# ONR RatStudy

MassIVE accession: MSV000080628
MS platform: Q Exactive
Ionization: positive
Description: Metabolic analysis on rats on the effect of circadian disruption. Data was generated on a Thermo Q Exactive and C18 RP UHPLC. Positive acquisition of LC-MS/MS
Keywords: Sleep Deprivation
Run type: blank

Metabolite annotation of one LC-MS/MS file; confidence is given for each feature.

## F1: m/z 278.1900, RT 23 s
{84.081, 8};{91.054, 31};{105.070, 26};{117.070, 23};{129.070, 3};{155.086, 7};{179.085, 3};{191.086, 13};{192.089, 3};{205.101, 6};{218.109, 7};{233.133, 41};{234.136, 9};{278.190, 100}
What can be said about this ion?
Ion formula C20H24N+; adduct and structure open. Likely class: Dibenzocycloheptenes. (p = 1.00).
Peaks: 84.081 = C5H10N+; 91.054 = C7H7+; 105.070 = C8H9+; 117.070 = C9H9+; 129.070 = C10H9+; 155.086 = C12H11+; 179.085 = C14H11+ loss of C6H13N; 191.086 = C15H11+ loss of C5H13N; 205.101 = C16H13+ loss of C4H11N; 233.133 = C18H17+ loss of C2H7N; 278.190 = C20H24N+ precursor

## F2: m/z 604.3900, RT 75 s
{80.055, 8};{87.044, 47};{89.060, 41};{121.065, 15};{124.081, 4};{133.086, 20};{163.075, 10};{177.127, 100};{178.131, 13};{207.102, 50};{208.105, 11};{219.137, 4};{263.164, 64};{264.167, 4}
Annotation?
[M+NH4]+ of C34H50O8: Cc1cc(CCC(=O)OCCOCCOCCOC(=O)CCc2cc(C)c(O)c(C(C)(C)C)c2)cc(C(C)(C)C)c1O, or an isomer much like it. Likely class: Benzene and substituted derivatives. (p = 0.92).
Chance of each structure for C34H50O8 [M+NH4]+: Cc1cc(CCC(=O)OCCOCCOCCOC(=O)CCc2cc(C)c(O)c(C(C)(C)C)c2)cc(C(C)(C)C)c1O (0.42); none of these (0.58)
Peaks: 87.044 = C4H7O2+; 121.065 = C8H9O+; 163.075 = C10H11O2+; 177.127 = C12H17O+; 207.102 = C12H15O3+; 219.137 = C14H19O2+; 263.164 = C16H23O3+

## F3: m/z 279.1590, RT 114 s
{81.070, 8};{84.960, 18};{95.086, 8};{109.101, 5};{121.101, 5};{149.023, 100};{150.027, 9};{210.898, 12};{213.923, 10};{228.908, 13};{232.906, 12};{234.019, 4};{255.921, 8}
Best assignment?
Likely formula C16H22O4 ([M+H]+, ion C16H23O4+). Likely class: Benzene and substituted derivatives. (p = 0.97).
Chance of each structure for C16H22O4 [M+H]+: Dibutyl phthalate, CCCCOC(=O)c1ccccc1C(=O)OCCCC (0.10); Diisobutyl phthalate, CC(C)COC(=O)c1ccccc1C(=O)OCC(C)C (0.03); none of these (0.87)
Peaks: 81.070 = C6H9+; 95.086 = C7H11+; 109.101 = C8H13+; 121.101 = C9H13+; 149.023 = C8H5O3+

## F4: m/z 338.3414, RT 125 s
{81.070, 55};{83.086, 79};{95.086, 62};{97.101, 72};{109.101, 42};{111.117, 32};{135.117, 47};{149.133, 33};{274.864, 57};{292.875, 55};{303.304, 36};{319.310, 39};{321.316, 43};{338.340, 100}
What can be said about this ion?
Ion formula C22H44NO+; adduct and structure open. (p = 1.00).
Peaks: 81.070 = C6H9+; 83.086 = C6H11+; 95.086 = C7H11+; 97.101 = C7H13+; 109.101 = C8H13+; 111.117 = C8H15+; 135.117 = C10H15+; 149.133 = C11H17+; 303.304 = C22H39+ loss of H2O + NH3; 321.316 = C22H41O+ loss of NH3; 338.340 = C22H44NO+ precursor

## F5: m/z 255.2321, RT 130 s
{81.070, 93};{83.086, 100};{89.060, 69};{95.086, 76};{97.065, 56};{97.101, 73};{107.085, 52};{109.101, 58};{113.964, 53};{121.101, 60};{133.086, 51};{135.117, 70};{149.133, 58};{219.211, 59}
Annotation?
Ion formula C16H31O2+; adduct and structure open. Likely class: Fatty Acyls. (p = 1.00).
Peaks: 81.070 = C6H9+; 83.086 = C6H11+; 95.086 = C7H11+; 97.065 = C6H9O+; 97.101 = C7H13+; 107.085 = C8H11+; 109.101 = C8H13+; 121.101 = C9H13+; 135.117 = C10H15+; 219.211 = C16H27+ loss of 2 H2O

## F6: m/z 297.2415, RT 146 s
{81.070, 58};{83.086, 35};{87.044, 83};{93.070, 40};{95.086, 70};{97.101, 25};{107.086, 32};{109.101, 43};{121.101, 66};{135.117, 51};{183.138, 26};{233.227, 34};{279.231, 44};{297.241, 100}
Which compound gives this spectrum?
Ion formula C18H33O3+; adduct and structure open. (p = 1.00).
Peaks: 81.070 = C6H9+; 83.086 = C6H11+; 87.044 = C4H7O2+; 93.070 = C7H9+; 95.086 = C7H11+; 97.101 = C7H13+; 107.086 = C8H11+; 109.101 = C8H13+; 121.101 = C9H13+; 135.117 = C10H15+; 183.138 = C11H19O2+; 233.227 = C17H29+ loss of CH2O2 + H2O; 279.231 = C18H31O2+ loss of H2O; 297.241 = C18H33O3+ precursor

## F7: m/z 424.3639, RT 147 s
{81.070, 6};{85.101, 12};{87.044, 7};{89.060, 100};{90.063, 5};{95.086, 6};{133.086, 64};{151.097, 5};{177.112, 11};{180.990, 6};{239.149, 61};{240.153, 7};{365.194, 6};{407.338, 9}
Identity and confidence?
[M+NH4]+ of C22H46O6: Laureth-5, CCCCCCCCCCCCOCCOCCOCCOCCOCCO, or an isomer much like it. Likely class: Organooxygen compounds. (p = 0.92).
Chance of each structure for C22H46O6 [M+NH4]+: Laureth-5, CCCCCCCCCCCCOCCOCCOCCOCCOCCO (0.40); none of these (0.60)
Peaks: 81.070 = C6H9+; 85.101 = C6H13+; 87.044 = C4H7O2+; 95.086 = C7H11+; 151.097 = C6H15O4+; 239.149 = C10H23O6+; 407.338 = C22H47O6+ loss of NH3

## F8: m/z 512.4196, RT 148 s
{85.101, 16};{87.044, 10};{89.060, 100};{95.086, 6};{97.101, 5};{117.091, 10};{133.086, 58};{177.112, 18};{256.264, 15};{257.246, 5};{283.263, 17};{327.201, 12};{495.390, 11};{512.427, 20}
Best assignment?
Likely formula C26H54O8 ([M+NH4]+, ion C26H58NO8+). Likely class: Organooxygen compounds. (p = 0.96).
Chance of each structure for C26H54O8 [M+NH4]+: Dodecylheptaglycol, CCCCCCCCCCCCOCCOCCOCCOCCOCCOCCOCCO (0.30); none of these (0.70)
Peaks: 85.101 = C6H13+; 87.044 = C4H7O2+; 89.060 = C4H9O2+; 95.086 = C7H11+; 97.101 = C7H13+; 117.091 = C6H13O2+; 133.086 = C6H13O3+; 177.112 = C8H17O4+; 256.264 = C16H34NO+; 257.246 = C16H33O2+; 327.201 = C14H31O8+; 495.390 = C26H55O8+ loss of NH3

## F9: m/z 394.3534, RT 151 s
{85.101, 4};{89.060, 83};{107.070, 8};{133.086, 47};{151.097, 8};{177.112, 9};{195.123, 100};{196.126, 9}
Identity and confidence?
Likely formula C21H44O5 ([M+NH4]+, ion C21H48NO5+). Likely class: Organooxygen compounds. (p = 0.98).
Chance of each structure for C21H44O5 [M+NH4]+: 2-[2-[2-(2-tridecoxyethoxy)ethoxy]ethoxy]ethanol, CCCCCCCCCCCCCOCCOCCOCCOCCO (0.09); 2-[2-[2-(2-tridecan-7-yloxyethoxy)ethoxy]ethoxy]ethanol, CCCCCCC(CCCCCC)OCCOCCOCCOCCO (0.06); CCCCCCCCCCCC(C)OCCOCCOCCOCCO (in silico) (0.04); none of these (0.81)
Peaks: 85.101 = C6H13+; 107.070 = C4H11O3+; 151.097 = C6H15O4+; 195.123 = C8H19O5+

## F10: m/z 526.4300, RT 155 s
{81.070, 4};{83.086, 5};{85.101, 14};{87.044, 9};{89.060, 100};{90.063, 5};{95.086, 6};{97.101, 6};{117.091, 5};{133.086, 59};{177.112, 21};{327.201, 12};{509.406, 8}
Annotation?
Likely formula C27H56O8 ([M+NH4]+, ion C27H60NO8+). Likely class: Organooxygen compounds. (p = 0.95).
Chance of each structure for C27H56O8 [M+NH4]+: CCCCCCCCCCCCCOCCOCCOCCOCCOCCOCCOCCO (0.19); CCCCCCCCCCCC(C)OCCOCCOCCOCCOCCOCCOCCO (in silico) (0.10); none of these (0.71)
Peaks: 81.070 = C6H9+; 83.086 = C6H11+; 85.101 = C6H13+; 87.044 = C4H7O2+; 95.086 = C7H11+; 97.101 = C7H13+; 117.091 = C6H13O2+; 327.201 = C14H31O8+; 509.406 = C27H57O8+ loss of NH3

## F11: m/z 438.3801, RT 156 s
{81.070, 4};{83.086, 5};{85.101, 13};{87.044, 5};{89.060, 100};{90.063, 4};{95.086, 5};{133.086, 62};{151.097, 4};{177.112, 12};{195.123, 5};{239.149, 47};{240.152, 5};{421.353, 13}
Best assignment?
Likely formula C23H48O6 ([M+NH4]+, ion C23H52NO6+). Likely class: Organooxygen compounds. (p = 0.99).
Chance of each structure for C23H48O6 [M+NH4]+: 2-[2-[2-[2-(2-tridecoxyethoxy)ethoxy]ethoxy]ethoxy]ethanol, CCCCCCCCCCCCCOCCOCCOCCOCCOCCO (0.30); none of these (0.70)
Peaks: 81.070 = C6H9+; 83.086 = C6H11+; 85.101 = C6H13+; 87.044 = C4H7O2+; 95.086 = C7H11+; 151.097 = C6H15O4+; 195.123 = C8H19O5+; 239.149 = C10H23O6+; 421.353 = C23H49O6+ loss of NH3

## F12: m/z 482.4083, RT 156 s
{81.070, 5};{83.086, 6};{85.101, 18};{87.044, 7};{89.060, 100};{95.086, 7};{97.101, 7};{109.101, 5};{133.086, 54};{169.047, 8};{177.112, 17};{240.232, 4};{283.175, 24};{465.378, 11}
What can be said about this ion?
Likely formula C25H52O7 ([M+NH4]+, ion C25H56NO7+). Likely class: Organooxygen compounds. (p = 0.97).
Chance of each structure for C25H52O7 [M+NH4]+: CCCCCCCCCCCCCOCCOCCOCCOCCOCCOCCO (0.30); CC(C)CCCCCCCCCCOCCOCCOCCOCCOCCOCCO (0.09); none of these (0.61)
Peaks: 81.070 = C6H9+; 83.086 = C6H11+; 85.101 = C6H13+; 87.044 = C4H7O2+; 95.086 = C7H11+; 97.101 = C7H13+; 109.101 = C8H13+; 240.232 = C15H30NO+; 283.175 = C12H27O7+; 465.378 = C25H53O7+ loss of NH3

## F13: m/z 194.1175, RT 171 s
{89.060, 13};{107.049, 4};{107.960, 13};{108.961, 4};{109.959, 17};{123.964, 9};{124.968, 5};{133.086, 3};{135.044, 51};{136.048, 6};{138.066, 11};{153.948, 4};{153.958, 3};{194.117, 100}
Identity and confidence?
Ion formula C11H16NO2+; adduct and structure open. (p = 1.00).
Peaks: 107.049 = C7H7O+ loss of C4H9NO; 135.044 = C8H7O2+ loss of C3H9N; 194.117 = C11H16NO2+ precursor

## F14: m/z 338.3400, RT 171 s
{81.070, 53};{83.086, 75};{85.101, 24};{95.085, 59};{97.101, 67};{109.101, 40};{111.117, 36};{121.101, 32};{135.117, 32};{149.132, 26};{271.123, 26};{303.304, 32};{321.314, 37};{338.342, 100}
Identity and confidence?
Ion formula C22H44NO+; adduct and structure open. Likely class: Fatty Acyls. (p = 1.00).
Peaks: 81.070 = C6H9+; 83.086 = C6H11+; 85.101 = C6H13+; 95.085 = C7H11+; 97.101 = C7H13+; 109.101 = C8H13+; 111.117 = C8H15+; 121.101 = C9H13+; 135.117 = C10H15+; 149.132 = C11H17+; 303.304 = C22H39+ loss of H2O + NH3; 321.314 = C22H41O+ loss of NH3; 338.342 = C22H44NO+ precursor

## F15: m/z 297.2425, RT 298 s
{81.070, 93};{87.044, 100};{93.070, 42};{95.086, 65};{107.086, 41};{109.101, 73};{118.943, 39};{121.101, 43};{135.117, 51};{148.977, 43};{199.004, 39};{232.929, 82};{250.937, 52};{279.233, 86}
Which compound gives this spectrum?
Ion formula C18H33O3+; adduct and structure open. (p = 0.97).
Peaks: 81.070 = C6H9+; 87.044 = C4H7O2+; 93.070 = C7H9+; 95.086 = C7H11+; 107.086 = C8H11+; 109.101 = C8H13+; 121.101 = C9H13+; 135.117 = C10H15+; 279.233 = C18H31O2+ loss of H2O

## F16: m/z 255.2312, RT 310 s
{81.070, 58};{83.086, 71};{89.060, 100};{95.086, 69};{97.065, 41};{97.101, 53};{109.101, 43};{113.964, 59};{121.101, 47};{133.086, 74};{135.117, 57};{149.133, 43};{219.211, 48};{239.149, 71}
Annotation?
Ion formula C16H31O2+; adduct and structure open. (p = 1.00).
Peaks: 81.070 = C6H9+; 83.086 = C6H11+; 95.086 = C7H11+; 97.065 = C6H9O+; 97.101 = C7H13+; 109.101 = C8H13+; 121.101 = C9H13+; 135.117 = C10H15+; 219.211 = C16H27+ loss of 2 H2O

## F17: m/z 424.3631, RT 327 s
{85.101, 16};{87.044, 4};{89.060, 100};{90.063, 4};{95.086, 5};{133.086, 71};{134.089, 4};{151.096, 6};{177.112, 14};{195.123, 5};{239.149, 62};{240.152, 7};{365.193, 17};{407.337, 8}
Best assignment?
[M+NH4]+ of C22H46O6: Laureth-5, CCCCCCCCCCCCOCCOCCOCCOCCOCCO, or an isomer much like it. Likely class: Organooxygen compounds. (p = 0.92).
Chance of each structure for C22H46O6 [M+NH4]+: Laureth-5, CCCCCCCCCCCCOCCOCCOCCOCCOCCO (0.40); none of these (0.60)
Peaks: 85.101 = C6H13+; 87.044 = C4H7O2+; 95.086 = C7H11+; 151.096 = C6H15O4+; 195.123 = C8H19O5+; 239.149 = C10H23O6+; 407.337 = C22H47O6+ loss of NH3

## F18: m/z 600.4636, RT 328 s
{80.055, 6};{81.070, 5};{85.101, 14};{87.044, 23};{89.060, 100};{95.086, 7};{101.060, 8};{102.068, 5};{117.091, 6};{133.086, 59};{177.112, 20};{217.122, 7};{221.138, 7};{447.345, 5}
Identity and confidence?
Formula C30H62O10, ion [M+NH4]+. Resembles Polidocanol (C(COCCO)OCCOCCOCCOCCOCCOCCOCCOCCCCCCCCCCCC) but not peak for peak; possibly an isomer. Branching and double-bond position are not determined by this spectrum. Class: Organooxygen compounds.
Peaks: 85.101 = C6H13+; 87.044 = C4H7O2+; 89.060 = C4H9O2+; 117.091 = C6H13O2+; 133.086 = C6H13O3+; 177.112 = C8H17O4+; 221.138 = C10H21O5+

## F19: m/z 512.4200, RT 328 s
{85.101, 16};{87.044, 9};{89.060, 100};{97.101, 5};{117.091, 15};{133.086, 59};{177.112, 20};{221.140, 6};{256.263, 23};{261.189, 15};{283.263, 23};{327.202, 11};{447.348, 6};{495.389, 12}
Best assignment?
Ion formula C26H58NO8+; adduct and structure open. Likely class: Organooxygen compounds. (p = 0.99).
Peaks: 85.101 = C6H13+; 87.044 = C4H7O2+; 89.060 = C4H9O2+; 97.101 = C7H13+; 117.091 = C6H13O2+; 133.086 = C6H13O3+; 177.112 = C8H17O4+; 221.140 = C10H21O5+; 256.263 = C16H34NO+; 327.202 = C14H31O8+; 495.389 = C26H55O8+ loss of NH3

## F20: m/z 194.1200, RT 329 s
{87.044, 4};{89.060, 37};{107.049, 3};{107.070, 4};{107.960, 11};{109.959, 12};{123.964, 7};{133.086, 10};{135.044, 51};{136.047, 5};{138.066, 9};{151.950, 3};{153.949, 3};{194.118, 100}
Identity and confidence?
Ion formula C11H16NO2+; adduct and structure open. (p = 0.92).
Peaks: 87.044 = C4H7O2+; 107.049 = C7H7O+ loss of C4H9NO; 135.044 = C8H7O2+ loss of C3H9N; 194.118 = C11H16NO2+ precursor
